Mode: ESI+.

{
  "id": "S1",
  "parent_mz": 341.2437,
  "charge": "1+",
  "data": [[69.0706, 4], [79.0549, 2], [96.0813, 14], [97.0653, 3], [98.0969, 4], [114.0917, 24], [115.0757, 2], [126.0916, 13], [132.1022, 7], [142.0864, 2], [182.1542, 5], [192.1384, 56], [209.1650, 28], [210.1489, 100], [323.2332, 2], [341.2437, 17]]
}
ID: Composition C18H33N2O4+; not identified further. (p = 0.96). Eluted at 5.0 min.
Fragment ions: 341.2437: C18H33N2O4+ (precursor); 210.1489: C12H20NO2+ (C6H13NO2 lost); 209.1650: C12H21N2O+ (C6H12O3 lost); 192.1384: C12H18NO+ (C6H15NO3 lost); 182.1542: C11H20NO+ (C7H13NO3 lost); 132.1022: C6H14NO2+; 126.0916: C7H12NO+; 114.0917: C6H12NO+; 98.0969: C6H12N+; 96.0813: C6H10N+; 69.0706: C5H9+

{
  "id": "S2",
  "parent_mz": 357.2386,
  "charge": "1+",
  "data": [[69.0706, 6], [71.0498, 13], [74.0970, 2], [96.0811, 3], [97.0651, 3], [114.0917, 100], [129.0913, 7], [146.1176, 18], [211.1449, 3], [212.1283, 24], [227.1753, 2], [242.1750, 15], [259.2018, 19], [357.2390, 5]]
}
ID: Likely formula C18H32N2O5 ([M+H]+, ion C18H33N2O5+). (p = 1.00). Eluted at 5.0 min.
Fragment ions: 357.2390: C18H33N2O5+ (precursor); 259.2018: C13H27N2O3+ (C5H6O2 lost); 242.1750: C13H24NO3+ (C5H9NO2 lost); 212.1283: C11H18NO3+ (C7H15NO2 lost); 146.1176: C7H16NO2+; 129.0913: C7H13O2+; 114.0917: C6H12NO+; 71.0498: C4H7O+; 69.0706: C5H9+
Chance of each structure for C18H32N2O5 [M+H]+: 0.10 COC(=O)CCCCCNC(=O)CCCCCNC(=O)CCC(C)=O (in silico); 0.90 something else

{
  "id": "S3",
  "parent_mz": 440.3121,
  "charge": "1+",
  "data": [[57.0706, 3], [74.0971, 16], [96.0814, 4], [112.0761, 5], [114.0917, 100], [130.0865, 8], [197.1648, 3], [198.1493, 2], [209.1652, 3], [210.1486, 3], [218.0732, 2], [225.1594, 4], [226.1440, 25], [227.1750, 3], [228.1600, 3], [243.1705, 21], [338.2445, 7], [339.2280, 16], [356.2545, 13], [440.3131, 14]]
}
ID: Composition C23H42N3O5+; not identified further. (p = 0.97). Eluted at 5.0 min.
Fragment ions: 440.3131: C23H42N3O5+ (precursor); 356.2545: C18H34N3O4+ (C5H8O lost); 339.2280: C18H31N2O4+ (C5H11NO lost); 338.2445: C18H32N3O3+ (C5H10O2 lost); 243.1705: C12H23N2O3+ (C11H19NO2 lost); 226.1440: C12H20NO3+; 130.0865: C6H12NO2+; 114.0917: C6H12NO+; 112.0761: C6H10NO+; 96.0814: C6H10N+; 74.0971: C4H12N+

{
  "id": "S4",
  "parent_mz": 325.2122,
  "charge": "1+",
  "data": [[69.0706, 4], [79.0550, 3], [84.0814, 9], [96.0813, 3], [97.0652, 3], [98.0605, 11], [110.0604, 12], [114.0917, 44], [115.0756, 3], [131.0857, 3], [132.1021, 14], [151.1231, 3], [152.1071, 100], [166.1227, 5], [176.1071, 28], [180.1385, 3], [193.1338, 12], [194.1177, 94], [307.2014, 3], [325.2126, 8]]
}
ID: Composition C17H29N2O4+; not identified further. (p = 0.99). Eluted at 4.9 min.
Fragment ions: 325.2126: C17H29N2O4+ (precursor); 194.1177: C11H16NO2+ (C6H13NO2 lost); 193.1338: C11H17N2O+ (C6H12O3 lost); 176.1071: C11H14NO+ (C6H15NO3 lost); 166.1227: C10H16NO+ (C7H13NO3 lost); 152.1071: C9H14NO+ (C8H15NO3 lost); 132.1021: C6H14NO2+ (C11H15NO2 lost); 114.0917: C6H12NO+; 110.0604: C6H8NO+; 98.0605: C5H8NO+; 84.0814: C5H10N+

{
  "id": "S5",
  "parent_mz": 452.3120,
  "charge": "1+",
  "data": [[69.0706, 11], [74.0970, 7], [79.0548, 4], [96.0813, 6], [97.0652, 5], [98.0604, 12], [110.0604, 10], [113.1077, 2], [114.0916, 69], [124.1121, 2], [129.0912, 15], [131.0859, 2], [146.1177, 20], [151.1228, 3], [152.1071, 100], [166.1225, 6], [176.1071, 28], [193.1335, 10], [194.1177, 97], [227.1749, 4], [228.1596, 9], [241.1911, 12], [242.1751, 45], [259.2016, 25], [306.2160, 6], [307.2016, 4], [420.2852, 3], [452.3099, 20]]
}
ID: Likely formula C24H41N3O5 ([M+H]+, ion C24H42N3O5+). (p = 0.93). Eluted at 5.0 min.
Fragment ions: 452.3099: C24H42N3O5+ (precursor); 259.2016: C13H27N2O3+ (C11H15NO2 lost); 242.1751: C13H24NO3+; 241.1911: C13H25N2O2+; 228.1596: C12H22NO3+; 194.1177: C11H16NO2+; 193.1335: C11H17N2O+; 176.1071: C11H14NO+; 166.1225: C10H16NO+; 152.1071: C9H14NO+; 146.1177: C7H16NO2+; 129.0912: C7H13O2+; 114.0916: C6H12NO+; 110.0604: C6H8NO+; 98.0604: C5H8NO+; 97.0652: C6H9O+; 96.0813: C6H10N+; 74.0970: C4H12N+; 69.0706: C5H9+

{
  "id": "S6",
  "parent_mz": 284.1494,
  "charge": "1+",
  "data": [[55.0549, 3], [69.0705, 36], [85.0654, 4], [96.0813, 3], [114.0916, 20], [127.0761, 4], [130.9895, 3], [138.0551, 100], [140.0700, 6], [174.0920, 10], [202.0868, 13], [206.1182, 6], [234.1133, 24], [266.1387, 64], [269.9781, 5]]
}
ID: Composition C14H22NO5+; not identified further. (p = 0.99). Eluted at 4.9 min.
Fragment ions: 266.1387: C14H20NO4+ (H2O lost); 234.1133: C13H16NO3+ (CH6O2 lost); 206.1182: C12H16NO2+ (C2H6O3 lost); 202.0868: C12H12NO2+ (C2H10O3 lost); 174.0920: C11H12NO+ (C3H10O4 lost); 138.0551: C7H8NO2+ (C7H14O3 lost); 127.0761: C7H11O2+ (C7H11NO3 lost); 114.0916: C6H12NO+ (C8H10O4 lost); 85.0654: C5H9O+ (C9H13NO4 lost); 69.0705: C5H9+

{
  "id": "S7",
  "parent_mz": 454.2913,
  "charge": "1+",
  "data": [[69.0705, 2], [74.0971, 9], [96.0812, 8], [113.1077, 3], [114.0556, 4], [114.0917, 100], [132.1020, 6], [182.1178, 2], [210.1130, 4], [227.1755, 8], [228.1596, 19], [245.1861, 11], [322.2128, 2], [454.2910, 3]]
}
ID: Tentative composition C23H40N3O6+. (p = 0.78). Eluted at 4.9 min.
Fragment ions: 454.2910: C23H40N3O6+ (precursor); 245.1861: C12H25N2O3+; 228.1596: C12H22NO3+; 227.1755: C12H23N2O2+; 132.1020: C6H14NO2+; 114.0917: C6H12NO+; 114.0556: C5H8NO2+; 96.0812: C6H10N+; 74.0971: C4H12N+

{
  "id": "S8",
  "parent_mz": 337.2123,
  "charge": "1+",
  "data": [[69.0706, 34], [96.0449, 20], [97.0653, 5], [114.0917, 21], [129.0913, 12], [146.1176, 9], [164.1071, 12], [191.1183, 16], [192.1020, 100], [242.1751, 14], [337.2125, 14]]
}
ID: Composition C18H29N2O4+; not identified further. (p = 1.00). Eluted at 5.1 min.
Fragment ions: 337.2125: C18H29N2O4+ (precursor); 242.1751: C13H24NO3+ (C5H5NO lost); 192.1020: C11H14NO2+ (C7H15NO2 lost); 191.1183: C11H15N2O+ (C7H14O3 lost); 164.1071: C10H14NO+ (C8H15NO3 lost); 146.1176: C7H16NO2+ (C11H13NO2 lost); 129.0913: C7H13O2+; 114.0917: C6H12NO+; 97.0653: C6H9O+; 96.0449: C5H6NO+; 69.0706: C5H9+

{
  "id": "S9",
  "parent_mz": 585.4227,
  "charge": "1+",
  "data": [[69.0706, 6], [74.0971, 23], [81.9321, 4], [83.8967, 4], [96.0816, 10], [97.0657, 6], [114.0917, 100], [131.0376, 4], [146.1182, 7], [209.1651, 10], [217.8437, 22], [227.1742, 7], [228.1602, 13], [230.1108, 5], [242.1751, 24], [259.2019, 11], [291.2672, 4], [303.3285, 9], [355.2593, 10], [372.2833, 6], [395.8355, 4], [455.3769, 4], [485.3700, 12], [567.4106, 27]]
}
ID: Likely formula C30H56N4O7 ([M+H]+, ion C30H57N4O7+). (p = 0.97). Eluted at 5.1 min.
Fragment ions: 485.3700: C25H49N4O5+ (C5H8O2 lost); 455.3769: C28H47N4O+ (C2H10O6 lost); 355.2593: C19H35N2O4+; 259.2019: C13H27N2O3+; 242.1751: C13H24NO3+; 228.1602: C12H22NO3+; 209.1651: C12H21N2O+; 146.1182: C7H16NO2+; 114.0917: C6H12NO+; 97.0657: C6H9O+; 96.0816: C6H10N+; 74.0971: C4H12N+; 69.0706: C5H9+
Chance of each structure for C30H56N4O7 [M+H]+: 0.27 COC(=O)CCCCCNC(=O)CCCCCNC(=O)CCCCCNC(=O)CCCCCNC(=O)OC(C)(C)C; 0.73 something else

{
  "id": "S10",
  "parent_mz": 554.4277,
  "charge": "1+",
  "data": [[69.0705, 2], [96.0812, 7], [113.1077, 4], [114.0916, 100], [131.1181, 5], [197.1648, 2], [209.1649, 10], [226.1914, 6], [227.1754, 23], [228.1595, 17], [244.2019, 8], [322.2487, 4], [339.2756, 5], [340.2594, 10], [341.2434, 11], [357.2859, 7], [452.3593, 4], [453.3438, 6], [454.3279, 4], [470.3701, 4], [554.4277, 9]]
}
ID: Likely formula C29H55N5O5 ([M+H]+, ion C29H56N5O5+). (p = 0.98). Eluted at 5.0 min.
Fragment ions: 554.4277: C29H56N5O5+ (precursor); 454.3279: C24H44N3O5+ (C5H12N2 lost); 453.3438: C24H45N4O4+ (C5H11NO lost); 341.2434: C16H31N5O3+•; 339.2756: C18H35N4O2+; 244.2019: C12H26N3O2+; 228.1595: C12H22NO3+; 227.1754: C12H23N2O2+; 226.1914: C12H24N3O+; 209.1649: C12H21N2O+; 131.1181: C6H15N2O+; 114.0916: C6H12NO+; 113.1077: C6H13N2+; 96.0812: C6H10N+

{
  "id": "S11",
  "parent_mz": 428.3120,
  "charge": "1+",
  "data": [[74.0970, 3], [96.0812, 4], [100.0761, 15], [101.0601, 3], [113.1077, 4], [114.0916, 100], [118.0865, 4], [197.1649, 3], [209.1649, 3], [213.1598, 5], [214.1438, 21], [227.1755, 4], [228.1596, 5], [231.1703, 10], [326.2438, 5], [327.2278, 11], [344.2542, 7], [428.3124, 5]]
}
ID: Likely formula C22H41N3O5 ([M+H]+, ion C22H42N3O5+). Likely class: Fatty Acyls. (p = 0.93). Eluted at 4.9 min.
Fragment ions: 428.3124: C22H42N3O5+ (precursor); 231.1703: C11H23N2O3+ (C11H19NO2 lost); 228.1596: C12H22NO3+; 227.1755: C12H23N2O2+; 214.1438: C11H20NO3+; 213.1598: C11H21N2O2+; 114.0916: C6H12NO+; 100.0761: C5H10NO+; 96.0812: C6H10N+

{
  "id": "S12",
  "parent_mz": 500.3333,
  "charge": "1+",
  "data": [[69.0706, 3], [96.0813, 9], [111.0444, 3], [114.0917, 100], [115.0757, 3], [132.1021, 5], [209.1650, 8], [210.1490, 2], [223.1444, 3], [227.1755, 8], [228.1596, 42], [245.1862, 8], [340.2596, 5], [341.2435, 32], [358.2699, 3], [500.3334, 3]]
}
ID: Likely formula C25H45N3O7 ([M+H]+, ion C25H46N3O7+). Likely class: Fatty Acyls. (p = 0.99). Eluted at 5.0 min.
Fragment ions: 500.3334: C25H46N3O7+ (precursor); 340.2596: C18H34N3O3+ (C7H12O4 lost); 245.1862: C12H25N2O3+; 228.1596: C12H22NO3+; 227.1755: C12H23N2O2+; 209.1650: C12H21N2O+; 132.1021: C6H14NO2+; 114.0917: C6H12NO+; 96.0813: C6H10N+
Chance of each structure for C25H45N3O7 [M+H]+: 0.13 COC(=O)CCCCC(=O)NCCCCCC(=O)NCCCCCC(=O)NCCCCCC(=O)O (in silico); 0.87 something else

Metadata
Source given for the study: environmental samples
Instrument: Q Exactive HF
Preparation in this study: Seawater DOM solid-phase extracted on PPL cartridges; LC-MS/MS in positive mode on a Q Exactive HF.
Method: LC-MS/MS positive mode, Q Exactive HF
Extract: PPL solid-phase extraction
Setting: incubation experiment E3
Material: seawater dissolved organic matter
Study: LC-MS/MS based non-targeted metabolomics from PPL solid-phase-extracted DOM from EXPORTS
Keywords: DOM, LC-MS/MS
